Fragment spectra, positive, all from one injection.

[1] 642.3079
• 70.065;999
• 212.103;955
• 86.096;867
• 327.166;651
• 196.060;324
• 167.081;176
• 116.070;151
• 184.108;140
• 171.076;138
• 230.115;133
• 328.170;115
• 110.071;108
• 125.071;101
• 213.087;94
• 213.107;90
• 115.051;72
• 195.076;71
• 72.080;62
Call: Likely formula C27H43N7O11 ([M+H]+, ion C27H44N7O11+). Likely class: Polypeptides. Estimated probability 0.94. tR 7.1 min.
Annotated peaks: 213.087: C9H13N2O4+ | 212.103: C9H14N3O3+ | 196.060: C9H10NO4+ | 195.076: C9H11N2O3+ | 184.108: C8H14N3O2+ | 171.076: C7H11N2O3+ | 167.081: C8H11N2O2+ | 125.071: C6H9N2O+ | 116.070: C5H10NO2+ | 115.051: C4H7N2O2+ | 110.071: C5H8N3+ | 86.096: C5H12N+ | 72.080: C4H10N+ | 70.065: C4H8N+

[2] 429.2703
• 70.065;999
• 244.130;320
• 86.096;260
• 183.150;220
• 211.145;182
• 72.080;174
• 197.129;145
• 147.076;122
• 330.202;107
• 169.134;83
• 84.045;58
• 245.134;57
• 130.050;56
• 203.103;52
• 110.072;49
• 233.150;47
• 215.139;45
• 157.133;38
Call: Likely formula C20H36N4O6 ([M+H]+, ion C20H37N4O6+). Likely class: Polypeptides. Estimated probability 0.94. tR 6.9 min.
Candidates for C20H36N4O6 [M+H]+, with the chance of each: CCC(C)C(NC(=O)C1CCCN1C(=O)C(N)C(C)C)C(=O)NC(C(=O)O)C(C)O (in silico) (0.08) | CC(C)CC(NC(=O)C1CCCN1C(=O)C(N)C(C)C)C(=O)NC(C(=O)O)C(C)O (in silico) (0.04) | not listed (0.88)
Annotated peaks: 330.202: C15H28N3O5+ (C5H9NO lost) | 244.130: C10H18N3O4+ | 233.150: C10H21N2O4+ | 215.139: C10H19N2O3+ | 211.145: C11H19N2O2+ | 203.103: C8H15N2O4+ | 197.129: C10H17N2O2+ | 183.150: C10H19N2O+ | 169.134: C9H17N2O+ | 147.076: C5H11N2O3+ | 130.050: C5H8NO3+ | 110.072: C5H8N3+ | 86.096: C5H12N+ | 84.045: C4H6NO+ | 72.080: C4H10N+ | 70.065: C4H8N+

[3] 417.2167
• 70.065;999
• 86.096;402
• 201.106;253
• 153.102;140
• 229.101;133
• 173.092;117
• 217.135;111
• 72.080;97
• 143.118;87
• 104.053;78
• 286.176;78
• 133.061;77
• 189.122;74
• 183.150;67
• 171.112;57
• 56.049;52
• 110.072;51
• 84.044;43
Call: Likely formula C18H32N4O5S ([M+H]+, ion C18H33N4O5S+). Likely class: Polypeptides. Estimated probability 0.99. tR 7.2 min.
Candidates for C18H32N4O5S [M+H]+, with the chance of each: CCC(C)C(NC(=O)C(CCSC)NC(=O)C1CCCN1)C(=O)NCC(=O)O (in silico) (0.13) | CSCCC(NC(=O)C1CCCN1)C(=O)NC(CC(C)C)C(=O)NCC(=O)O (in silico) (0.03) | not listed (0.84)
Annotated peaks: 286.176: C13H24N3O4+ | 201.106: C9H17N2OS+ | 183.150: C10H19N2O+ | 173.092: C7H13N2O3+ | 153.102: C8H13N2O+ | 143.118: C7H15N2O+ | 133.061: C4H9N2O3+ | 110.072: C5H8N3+ | 104.053: C4H10NS+ | 86.096: C5H12N+ | 84.044: C4H6NO+ | 72.080: C4H10N+ | 70.065: C4H8N+ | 56.049: C3H6N+

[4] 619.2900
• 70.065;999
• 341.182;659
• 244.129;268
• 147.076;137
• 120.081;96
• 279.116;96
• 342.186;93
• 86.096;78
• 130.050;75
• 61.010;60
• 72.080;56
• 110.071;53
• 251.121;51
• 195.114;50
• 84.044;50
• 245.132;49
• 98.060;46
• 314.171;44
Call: Likely formula C29H42N6O7S ([M+H]+, ion C29H43N6O7S+). Likely class: Polypeptides. Estimated probability 0.96. tR 7.6 min.
Candidates for C29H42N6O7S [M+H]+, with the chance of each: CSCCC(N)C(=O)NC(Cc1ccccc1)C(=O)N1CCCC1C(=O)N1CCCC1C(=O)NC(CCC(N)=O)C(=O)O (in silico) (0.23) | not listed (0.77)
Annotated peaks: 341.182: C15H25N4O5+ | 314.171: C14H24N3O5+ | 251.121: C13H19N2OS+ | 244.129: C10H18N3O4+ | 195.114: C10H15N2O2+ | 147.076: C5H11N2O3+ | 130.050: C5H8NO3+ | 120.081: C8H10N+ | 110.071: C5H8N3+ | 98.060: C5H8NO+ | 86.096: C5H12N+ | 84.044: C4H6NO+ | 72.080: C4H10N+ | 70.065: C4H8N+ | 61.010: C2H5S+

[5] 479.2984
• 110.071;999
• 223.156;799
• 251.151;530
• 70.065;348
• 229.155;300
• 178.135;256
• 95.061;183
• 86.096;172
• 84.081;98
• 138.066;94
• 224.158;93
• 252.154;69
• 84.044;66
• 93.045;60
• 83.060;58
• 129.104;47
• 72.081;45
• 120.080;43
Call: Composition C23H39N6O5+; not identified further. Likely class: Polypeptides. Estimated probability 1.00. tR 7.5 min.
Annotated peaks: 251.151: C12H19N4O2+ | 229.155: C11H21N2O3+ | 223.156: C11H19N4O+ | 178.135: C10H16N3+ | 138.066: C6H8N3O+ | 120.080: C8H10N+ | 110.071: C5H8N3+ | 95.061: C5H7N2+ | 93.045: C5H5N2+ | 86.096: C5H12N+ | 84.081: C5H10N+ | 84.044: C4H6NO+ | 83.060: C4H7N2+ | 72.081: C4H10N+ | 70.065: C4H8N+

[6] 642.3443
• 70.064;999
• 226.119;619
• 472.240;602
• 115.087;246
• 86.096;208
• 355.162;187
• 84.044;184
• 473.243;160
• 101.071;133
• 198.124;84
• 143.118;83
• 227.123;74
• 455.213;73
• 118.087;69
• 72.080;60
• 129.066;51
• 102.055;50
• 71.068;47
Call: Likely formula C28H47N7O10 ([M+H]+, ion C28H48N7O10+). Estimated probability 0.97. tR 7.7 min.
Annotated peaks: 472.240: C20H34N5O8+ | 455.213: C20H31N4O8+ | 355.162: C15H23N4O6+ | 226.119: C10H16N3O3+ | 198.124: C9H16N3O2+ | 143.118: C7H15N2O+ | 129.066: C5H9N2O2+ | 118.087: C5H12NO2+ | 115.087: C5H11N2O+ | 102.055: C4H8NO2+ | 101.071: C4H9N2O+ | 86.096: C5H12N+ | 84.044: C4H6NO+ | 72.080: C4H10N+ | 70.064: C4H8N+

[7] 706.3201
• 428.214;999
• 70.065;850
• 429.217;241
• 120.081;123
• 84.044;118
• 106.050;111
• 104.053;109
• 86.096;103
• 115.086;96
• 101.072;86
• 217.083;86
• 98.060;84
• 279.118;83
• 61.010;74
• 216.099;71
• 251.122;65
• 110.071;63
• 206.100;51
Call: Likely formula C32H47N7O9S ([M+H]+, ion C32H48N7O9S+). Estimated probability 0.92. tR 7.5 min.
Candidates for C32H47N7O9S [M+H]+, with the chance of each: CSCCC(N)C(=O)NC(Cc1ccccc1)C(=O)N1CCCC1C(=O)N1CCCC1C(=O)NC(CCC(N)=O)C(=O)NC(CO)C(=O)O (in silico) (0.22) | not listed (0.78)
Annotated peaks: 428.214: C18H30N5O7+ | 279.118: C22H15+ | 251.122: C13H19N2OS+ | 216.099: C9H10N7+ | 120.081: C8H10N+ | 115.086: C5H11N2O+ | 110.071: C5H8N3+ | 106.050: C3H8NO3+ | 104.053: C4H10NS+ | 101.072: C4H9N2O+ | 98.060: C5H8NO+ | 86.096: C5H12N+ | 84.044: C4H6NO+ | 70.065: C4H8N+ | 61.010: C2H5S+

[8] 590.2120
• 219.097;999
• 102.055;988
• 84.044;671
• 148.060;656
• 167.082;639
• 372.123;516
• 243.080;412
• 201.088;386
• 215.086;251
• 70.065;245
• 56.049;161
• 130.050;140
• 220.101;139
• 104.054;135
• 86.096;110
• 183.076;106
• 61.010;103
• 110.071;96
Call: Likely formula C23H35N5O11S ([M+H]+, ion C23H36N5O11S+). Likely class: Polypeptides. Estimated probability 0.95. tR 6.8 min.
Candidates for C23H35N5O11S [M+H]+, with the chance of each: CSCCC(NC(=O)C1CCC(=O)N1)C(=O)NC(CCC(=O)O)C(=O)NC(C)C(=O)NC(CCC(=O)O)C(=O)O (in silico) (0.22) | not listed (0.78)
Annotated peaks: 372.123: C15H22N3O6S+ | 219.097: C8H15N2O5+ | 201.088: C8H13N2O4+ | 183.076: C8H11N2O3+ | 167.082: C8H11N2O2+ | 148.060: C5H10NO4+ | 130.050: C5H8NO3+ | 110.071: C5H8N3+ | 104.054: C4H10NS+ | 102.055: C4H8NO2+ | 86.096: C5H12N+ | 84.044: C4H6NO+ | 70.065: C4H8N+ | 61.010: C2H5S+ | 56.049: C3H6N+

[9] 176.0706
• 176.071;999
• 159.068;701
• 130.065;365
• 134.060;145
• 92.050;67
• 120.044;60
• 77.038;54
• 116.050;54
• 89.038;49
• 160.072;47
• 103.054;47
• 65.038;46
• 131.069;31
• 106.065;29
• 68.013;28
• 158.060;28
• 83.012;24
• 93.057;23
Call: Likely formula C10H9NO2 ([M+H]+, ion C10H10NO2+). Likely class: Quinolines and derivatives. Estimated probability 0.96. tR 7.7 min.
Candidates for C10H9NO2 [M+H]+, with the chance of each: 1-hydroxy-2-methylquinolin-4-one, Cc1cc(=O)c2ccccc2n1O (0.46) | not listed (0.54)
Annotated peaks: 176.071: C10H10NO2+ (precursor) | 159.068: C10H9NO+• | 134.060: C8H8NO+ (C2H2O lost) | 130.065: C9H8N+ (CH2O2 lost) | 120.044: C7H6NO+ (C3H4O lost) | 116.050: C8H6N+ (C2H4O2 lost) | 106.065: C7H8N+ (C3H2O2 lost) | 103.054: C8H7+ (C2H3NO2 lost) | 92.050: C6H6N+ (C4H4O2 lost) | 89.038: C7H5+ (C3H5NO2 lost) | 77.038: C6H5+ (C4H5NO2 lost) | 68.013: C3H2NO+ | 65.038: C5H5+

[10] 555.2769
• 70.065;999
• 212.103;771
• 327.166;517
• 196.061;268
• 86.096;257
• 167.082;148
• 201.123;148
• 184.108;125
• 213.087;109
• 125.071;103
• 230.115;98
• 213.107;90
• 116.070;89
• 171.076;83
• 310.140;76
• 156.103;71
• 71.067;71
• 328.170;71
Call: Likely formula C24H38N6O9 ([M+H]+, ion C24H39N6O9+). Likely class: Polypeptides. Estimated probability 0.99. tR 7.0 min.
Candidates for C24H38N6O9 [M+H]+, with the chance of each: CCC(C)C(NC(=O)C(N)CC(=O)O)C(=O)N1CCCC1C(=O)NC(CC(N)=O)C(=O)N1CCCC1C(=O)O (in silico) (0.19) | not listed (0.81)
Annotated peaks: 310.140: C14H20N3O5+ | 213.087: C9H13N2O4+ | 212.103: C9H14N3O3+ | 201.123: C9H17N2O3+ | 196.061: C9H10NO4+ | 184.108: C8H14N3O2+ | 171.076: C7H11N2O3+ | 167.082: C8H11N2O2+ | 156.103: C8H14NO2+ | 125.071: C6H9N2O+ | 116.070: C5H10NO2+ | 86.096: C5H12N+ | 70.065: C4H8N+

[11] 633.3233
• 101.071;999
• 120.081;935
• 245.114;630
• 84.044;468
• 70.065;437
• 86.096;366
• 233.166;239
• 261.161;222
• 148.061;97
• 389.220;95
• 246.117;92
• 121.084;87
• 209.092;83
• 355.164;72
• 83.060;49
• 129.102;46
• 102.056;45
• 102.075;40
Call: Likely formula C30H44N6O9 ([M+H]+, ion C30H45N6O9+). Likely class: Polypeptides. Estimated probability 0.99. tR 7.6 min.
Candidates for C30H44N6O9 [M+H]+, with the chance of each: CC(C)CC(NC(=O)C(N)Cc1ccccc1)C(=O)NC(CCC(N)=O)C(=O)N1CCCC1C(=O)NC(CCC(=O)O)C(=O)O (in silico) (0.19) | not listed (0.81)
Annotated peaks: 261.161: C15H21N2O2+ | 233.166: C14H21N2O+ | 209.092: C10H13N2O3+ | 129.102: C6H13N2O+ | 120.081: C8H10N+ | 102.056: C4H8NO2+ | 101.071: C4H9N2O+ | 86.096: C5H12N+ | 84.044: C4H6NO+ | 83.060: C4H7N2+ | 70.065: C4H8N+

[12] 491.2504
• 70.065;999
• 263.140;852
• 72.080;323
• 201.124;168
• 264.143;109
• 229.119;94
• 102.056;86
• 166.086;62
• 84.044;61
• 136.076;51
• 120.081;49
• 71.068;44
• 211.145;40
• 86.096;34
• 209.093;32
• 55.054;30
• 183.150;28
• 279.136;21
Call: Composition C24H35N4O7+; not identified further. Likely class: Carboxylic acids and derivatives. Estimated probability 1.00. tR 8.0 min.
Annotated peaks: 263.140: C14H19N2O3+ | 229.119: C10H17N2O4+ | 211.145: C11H19N2O2+ | 201.124: C9H17N2O3+ | 166.086: C9H12NO2+ | 136.076: C8H10NO+ | 120.081: C8H10N+ | 102.056: C4H8NO2+ | 84.044: C4H6NO+ | 72.080: C4H10N+ | 70.065: C4H8N+

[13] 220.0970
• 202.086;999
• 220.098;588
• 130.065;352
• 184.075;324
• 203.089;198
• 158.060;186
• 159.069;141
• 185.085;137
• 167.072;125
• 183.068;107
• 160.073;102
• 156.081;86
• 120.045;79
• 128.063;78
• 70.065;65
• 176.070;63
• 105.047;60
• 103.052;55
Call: Precursor ion composition C12H14NO3+; no structure assigned. tR 7.8 min.
Annotated peaks: 220.098: C12H14NO3+ (precursor) | 202.086: C12H12NO2+ (H2O lost) | 184.075: C12H10NO+ (2 H2O lost) | 183.068: C12H9NO+• | 176.070: C10H10NO2+ (C2H4O lost) | 167.072: C12H9N+• | 159.069: C10H9NO+• | 158.060: C10H8NO+ (C2H6O2 lost) | 156.081: C11H10N+ (CH2O2 + H2O lost) | 130.065: C9H8N+ (C3H6O3 lost) | 120.045: C7H6NO+ | 70.065: C4H8N+

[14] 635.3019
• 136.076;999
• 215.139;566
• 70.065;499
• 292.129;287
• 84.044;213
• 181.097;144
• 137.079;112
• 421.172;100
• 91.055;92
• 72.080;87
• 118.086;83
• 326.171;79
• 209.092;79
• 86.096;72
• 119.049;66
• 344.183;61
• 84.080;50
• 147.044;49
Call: Likely formula C29H42N6O10 ([M+H]+, ion C29H43N6O10+). Likely class: Carboxylic acids and derivatives. Estimated probability 0.97. tR 6.9 min.
Candidates for C29H42N6O10 [M+H]+, with the chance of each: CC(C)C(NC(=O)C1CCCN1C(=O)C(CCC(=O)O)NC(=O)C(CCC(N)=O)NC(=O)C(N)Cc1ccc(O)cc1)C(=O)O (in silico) (0.23) | not listed (0.77)
Annotated peaks: 421.172: C19H25N4O7+ | 344.183: C15H26N3O6+ | 326.171: C15H24N3O5+ | 292.129: C14H18N3O4+ | 215.139: C10H19N2O3+ | 209.092: C10H13N2O3+ | 181.097: C9H13N2O2+ | 147.044: C9H7O2+ | 136.076: C8H10NO+ | 119.049: C8H7O+ | 118.086: C5H12NO2+ | 91.055: C7H7+ | 86.096: C5H12N+ | 84.080: C5H10N+ | 84.044: C4H6NO+ | 72.080: C4H10N+ | 70.065: C4H8N+

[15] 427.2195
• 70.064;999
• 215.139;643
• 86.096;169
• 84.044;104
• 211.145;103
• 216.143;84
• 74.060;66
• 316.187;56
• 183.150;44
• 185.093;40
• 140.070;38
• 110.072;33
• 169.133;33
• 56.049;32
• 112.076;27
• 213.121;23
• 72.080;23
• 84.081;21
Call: Likely formula C19H30N4O7 ([M+H]+, ion C19H31N4O7+). Estimated probability 0.95. tR 7.0 min.
Annotated peaks: 316.187: C14H26N3O5+ | 215.139: C10H19N2O3+ | 211.145: C11H19N2O2+ | 185.093: C8H13N2O3+ | 183.150: C10H19N2O+ | 86.096: C5H12N+ | 84.044: C4H6NO+ | 74.060: C3H8NO+ | 70.064: C4H8N+

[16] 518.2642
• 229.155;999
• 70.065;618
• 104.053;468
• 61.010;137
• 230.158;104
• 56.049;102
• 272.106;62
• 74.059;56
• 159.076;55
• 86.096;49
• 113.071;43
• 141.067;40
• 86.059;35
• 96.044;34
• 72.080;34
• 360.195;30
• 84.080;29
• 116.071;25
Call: Composition C22H40N5O7S+; not identified further. Estimated probability 0.99. tR 8.0 min.
Annotated peaks: 229.155: C11H21N2O3+ | 159.076: C6H11N2O3+ | 141.067: C6H9N2O2+ | 113.071: C5H9N2O+ | 104.053: C4H10NS+ | 86.096: C5H12N+ | 74.059: C3H8NO+ | 70.065: C4H8N+ | 61.010: C2H5S+ | 56.049: C3H6N+

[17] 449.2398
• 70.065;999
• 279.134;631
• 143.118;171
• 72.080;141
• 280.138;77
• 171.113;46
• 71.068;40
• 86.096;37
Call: Likely formula C22H32N4O6 ([M+H]+, ion C22H33N4O6+). Likely class: Polypeptides. Estimated probability 0.97. tR 7.1 min.
Candidates for C22H32N4O6 [M+H]+, with the chance of each: CCC(C)C(NC(=O)CN)C(=O)N1CCCC1C(=O)NC(Cc1ccc(O)cc1)C(=O)O (in silico) (0.09) | CC(C)CC(NC(=O)CN)C(=O)N1CCCC1C(=O)NC(Cc1ccc(O)cc1)C(=O)O (in silico) (0.03) | not listed (0.88)
Annotated peaks: 279.134: C14H19N2O4+ | 171.113: C8H15N2O2+ | 143.118: C7H15N2O+ | 72.080: C4H10N+ | 70.065: C4H8N+

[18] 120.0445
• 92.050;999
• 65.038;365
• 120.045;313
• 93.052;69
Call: Composition C7H6NO+; not identified further. Estimated probability 1.00. tR 7.3 min.
Annotated peaks: 120.045: C7H6NO+ (precursor) | 92.050: C6H6N+ (CO lost) | 65.038: C5H5+ (C2HNO lost)

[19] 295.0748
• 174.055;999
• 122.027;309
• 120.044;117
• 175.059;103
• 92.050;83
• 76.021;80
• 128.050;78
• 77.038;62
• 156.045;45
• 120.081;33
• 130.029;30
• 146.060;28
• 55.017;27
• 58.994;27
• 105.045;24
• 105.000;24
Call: Likely formula C13H14N2O4S ([M+H]+, ion C13H15N2O4S+). Estimated probability 0.90. tR 7.2 min.
Annotated peaks: 174.055: C10H8NO2+ | 156.045: C10H6NO+ | 128.050: C9H6N+ | 122.027: C3H8NO2S+ | 120.044: C7H6NO+ | 92.050: C6H6N+ | 77.038: C6H5+ | 76.021: C2H6NS+

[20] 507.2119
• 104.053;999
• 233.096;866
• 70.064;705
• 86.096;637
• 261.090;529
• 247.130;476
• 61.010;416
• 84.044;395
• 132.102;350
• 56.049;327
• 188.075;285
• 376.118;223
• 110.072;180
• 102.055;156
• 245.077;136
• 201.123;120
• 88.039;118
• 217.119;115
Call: Likely formula C20H34N4O9S ([M+H]+, ion C20H35N4O9S+). Likely class: Polypeptides. Estimated probability 1.00. tR 7.2 min.
Candidates for C20H34N4O9S [M+H]+, with the chance of each: CCC(C)C(NC(=O)C(CC(=O)O)NC(=O)C(CCC(=O)O)NC(=O)C(N)CCSC)C(=O)O (in silico) (0.05) | CSCCC(N)C(=O)NC(CCC(=O)O)C(=O)NC(CC(=O)O)C(=O)NC(CC(C)C)C(=O)O (in silico) (0.05) | not listed (0.90)
Annotated peaks: 376.118: C14H22N3O7S+ | 261.090: C10H17N2O4S+ | 247.130: C10H19N2O5+ | 245.077: C9H13N2O6+ | 217.119: C9H17N2O4+ | 201.123: C9H17N2O3+ | 188.075: C8H14NO2S+ | 132.102: C6H14NO2+ | 110.072: C5H8N3+ | 104.053: C4H10NS+ | 102.055: C4H8NO2+ | 88.039: C3H6NO2+ | 86.096: C5H12N+ | 84.044: C4H6NO+ | 70.064: C4H8N+ | 61.010: C2H5S+ | 56.049: C3H6N+

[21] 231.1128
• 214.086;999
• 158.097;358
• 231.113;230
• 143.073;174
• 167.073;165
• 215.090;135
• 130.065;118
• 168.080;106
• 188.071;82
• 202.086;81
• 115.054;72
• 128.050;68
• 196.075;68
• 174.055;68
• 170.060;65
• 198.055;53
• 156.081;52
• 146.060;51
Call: Likely formula C13H14N2O2 ([M+H]+, ion C13H15N2O2+). Estimated probability 0.97. tR 7.1 min.
Annotated peaks: 231.113: C13H15N2O2+ (precursor) | 214.086: C13H12NO2+ (NH3 lost) | 202.086: C12H12NO2+ (CH3N lost) | 196.075: C13H10NO+ (H2O + NH3 lost) | 188.071: C11H10NO2+ (C2H5N lost) | 174.055: C10H8NO2+ (C3H7N lost) | 170.060: C11H8NO+ (C2H7NO lost) | 168.080: C12H10N+ (CH5NO2 lost) | 167.073: C12H9N+• | 158.097: C11H12N+ (C2H3NO2 lost) | 156.081: C11H10N+ (C2H5NO2 lost) | 146.060: C9H8NO+ (C4H7NO lost) | 143.073: C10H9N+• | 130.065: C9H8N+ | 128.050: C9H6N+ | 115.054: C9H7+

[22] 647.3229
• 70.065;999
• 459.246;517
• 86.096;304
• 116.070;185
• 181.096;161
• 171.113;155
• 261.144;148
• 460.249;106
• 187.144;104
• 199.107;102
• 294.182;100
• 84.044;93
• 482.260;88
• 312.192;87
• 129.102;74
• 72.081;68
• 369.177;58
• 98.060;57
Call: Likely formula C27H46N6O12 ([M+H]+, ion C27H47N6O12+). Likely class: Polypeptides. Estimated probability 0.95. tR 6.8 min.
Annotated peaks: 459.246: C20H35N4O8+ | 312.192: C15H26N3O4+ | 294.182: C15H24N3O3+ | 261.144: C11H21N2O5+ | 199.107: C9H15N2O3+ | 187.144: C9H19N2O2+ | 181.096: C9H13N2O2+ | 171.113: C8H15N2O2+ | 129.102: C6H13N2O+ | 116.070: C5H10NO2+ | 98.060: C5H8NO+ | 86.096: C5H12N+ | 84.044: C4H6NO+ | 72.081: C4H10N+ | 70.065: C4H8N+

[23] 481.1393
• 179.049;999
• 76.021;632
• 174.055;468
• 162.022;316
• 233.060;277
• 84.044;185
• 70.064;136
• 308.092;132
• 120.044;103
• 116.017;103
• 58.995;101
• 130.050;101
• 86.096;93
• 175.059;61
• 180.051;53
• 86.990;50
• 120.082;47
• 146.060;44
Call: Likely formula C20H24N4O8S ([M+H]+, ion C20H25N4O8S+). Likely class: Carboxylic acids and derivatives. Estimated probability 0.97. tR 7.4 min.
Annotated peaks: 174.055: C10H8NO2+ | 162.022: C5H8NO3S+ | 146.060: C9H8NO+ | 130.050: C5H8NO3+ | 120.082: C8H10N+ | 120.044: C7H6NO+ | 116.017: C4H6NOS+ | 86.990: C3H3OS+ | 86.096: C5H12N+ | 84.044: C4H6NO+ | 76.021: C2H6NS+ | 70.064: C4H8N+ | 58.995: C2H3S+

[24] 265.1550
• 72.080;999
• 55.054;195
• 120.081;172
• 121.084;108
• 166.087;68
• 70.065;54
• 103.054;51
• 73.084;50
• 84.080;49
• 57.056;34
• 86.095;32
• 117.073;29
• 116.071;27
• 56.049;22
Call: [M+H]+ of Valylphenylalanine (C14H20N2O3); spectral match. CC(C)C(N)C(=O)NC(Cc1ccccc1)C(=O)O. Class: Organic acids and derivatives > Carboxylic acids and derivatives. tR 7.0 min.
Annotated peaks: 166.087: C9H12NO2+ (C5H9NO lost) | 120.081: C8H10N+ phenylalanine immonium | 116.071: C5H10NO2+ | 86.095: C5H12N+ | 84.080: C5H10N+ | 72.080: C4H10N+ valine immonium | 70.065: C4H8N+ | 56.049: C3H6N+ | 55.054: C4H7+

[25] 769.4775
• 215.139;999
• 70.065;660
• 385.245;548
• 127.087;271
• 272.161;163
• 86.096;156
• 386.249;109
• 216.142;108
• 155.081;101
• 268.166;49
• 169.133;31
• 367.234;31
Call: Composition C36H65N8O10+; not identified further. Likely class: Polypeptides. Estimated probability 0.99. tR 7.4 min.
Annotated peaks: 268.166: C13H22N3O3+ | 215.139: C10H19N2O3+ | 155.081: C7H11N2O2+ | 127.087: C6H11N2O+ | 86.096: C5H12N+ | 70.065: C4H8N+

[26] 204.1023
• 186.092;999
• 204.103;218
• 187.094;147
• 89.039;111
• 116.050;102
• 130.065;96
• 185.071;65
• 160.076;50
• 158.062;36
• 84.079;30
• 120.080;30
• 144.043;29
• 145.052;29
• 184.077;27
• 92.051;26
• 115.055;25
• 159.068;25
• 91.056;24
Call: Likely formula C12H13NO2 ([M+H]+, ion C12H14NO2+). Estimated probability 0.96. tR 7.2 min.
Annotated peaks: 204.103: C12H14NO2+ (precursor) | 186.092: C12H12NO+ (H2O lost) | 160.076: C10H10NO+ (C2H4O lost) | 130.065: C9H8N+ (C3H6O2 lost) | 116.050: C8H6N+ (C4H8O2 lost) | 89.039: C7H5+

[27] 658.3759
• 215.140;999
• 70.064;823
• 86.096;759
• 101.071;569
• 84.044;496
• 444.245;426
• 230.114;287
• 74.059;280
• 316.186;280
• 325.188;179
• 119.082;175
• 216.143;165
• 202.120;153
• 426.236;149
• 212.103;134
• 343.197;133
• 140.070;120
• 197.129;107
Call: Likely formula C29H51N7O10 ([M+H]+, ion C29H52N7O10+). Likely class: Polypeptides. Estimated probability 0.95. tR 7.0 min.
Annotated peaks: 444.245: C19H34N5O7+ | 426.236: C19H32N5O6+ | 325.188: C15H25N4O4+ | 316.186: C14H26N3O5+ | 230.114: C9H16N3O4+ | 215.140: C10H19N2O3+ | 212.103: C9H14N3O3+ | 197.129: C10H17N2O2+ | 140.070: C7H10NO2+ | 119.082: C4H11N2O2+ | 101.071: C4H9N2O+ | 86.096: C5H12N+ | 84.044: C4H6NO+ | 74.059: C3H8NO+ | 70.064: C4H8N+

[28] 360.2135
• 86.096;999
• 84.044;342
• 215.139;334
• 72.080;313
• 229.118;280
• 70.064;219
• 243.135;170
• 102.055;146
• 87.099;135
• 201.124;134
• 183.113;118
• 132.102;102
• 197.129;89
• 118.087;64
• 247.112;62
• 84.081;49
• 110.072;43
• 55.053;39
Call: Likely formula C16H29N3O6 ([M+H]+, ion C16H30N3O6+). Estimated probability 0.98. tR 7.3 min.
Candidates for C16H29N3O6 [M+H]+, with the chance of each: Ile-Glu-Val, CCC(C)C(N)C(=O)NC(CCC(=O)O)C(=O)NC(C(=O)O)C(C)C (0.43) | Leu-Glu-Val, CC(C)CC(N)C(=O)NC(CCC(=O)O)C(=O)NC(C(=O)O)C(C)C (0.09) | not listed (0.48)
Annotated peaks: 229.118: C10H17N2O4+ | 215.139: C10H19N2O3+ | 201.124: C9H17N2O3+ | 197.129: C10H17N2O2+ | 183.113: C9H15N2O2+ | 132.102: C6H14NO2+ | 118.087: C5H12NO2+ | 110.072: C5H8N3+ | 102.055: C4H8NO2+ | 86.096: C5H12N+ | 84.081: C5H10N+ | 84.044: C4H6NO+ | 72.080: C4H10N+ | 70.064: C4H8N+

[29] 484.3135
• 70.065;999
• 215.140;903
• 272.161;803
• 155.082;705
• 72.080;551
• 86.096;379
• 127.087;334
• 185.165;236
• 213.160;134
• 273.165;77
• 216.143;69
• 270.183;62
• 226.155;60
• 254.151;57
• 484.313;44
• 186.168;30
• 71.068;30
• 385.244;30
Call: Likely formula C23H41N5O6 ([M+H]+, ion C23H42N5O6+). Likely class: Polypeptides. Estimated probability 1.00. tR 7.9 min.
Candidates for C23H41N5O6 [M+H]+, with the chance of each: CC(C)CC(NC(=O)C(N)C(C)C)C(=O)NCC(=O)N1CCCC1C(=O)NC(C(=O)O)C(C)C (0.47) | CCC(C)C(NC(=O)C(N)C(C)C)C(=O)NCC(=O)N1CCCC1C(=O)NC(C(=O)O)C(C)C (in silico) (0.04) | CCC(C)C(N)C(=O)NC(C(=O)NCC(=O)N1CCCC1C(=O)NC(C(=O)O)C(C)C)C(C)C (in silico) (0.04) | not listed (0.45)
Annotated peaks: 484.313: C23H42N5O6+ (precursor) | 272.161: C12H22N3O4+ | 226.155: C11H20N3O2+ | 215.140: C10H19N2O3+ | 213.160: C11H21N2O2+ | 185.165: C10H21N2O+ | 155.082: C7H11N2O2+ | 127.087: C6H11N2O+ | 86.096: C5H12N+ | 72.080: C4H10N+ | 70.065: C4H8N+

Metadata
Source: Pseudomonas aeruginosa
Acquired on: timsTOF Pro
Study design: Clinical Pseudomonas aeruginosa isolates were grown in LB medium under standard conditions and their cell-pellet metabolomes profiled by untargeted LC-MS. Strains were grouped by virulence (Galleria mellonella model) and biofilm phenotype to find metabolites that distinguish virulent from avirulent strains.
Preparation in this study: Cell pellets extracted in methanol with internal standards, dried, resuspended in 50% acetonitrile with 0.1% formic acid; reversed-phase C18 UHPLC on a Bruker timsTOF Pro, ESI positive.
Run details: method: reversed-phase C18 LC-MS, ESI positive, timsTOF Pro; medium: LB medium; time: grown to OD600 about 2; strain: isolate F2030; extract: methanol; material: bacterial cell pellet
Study: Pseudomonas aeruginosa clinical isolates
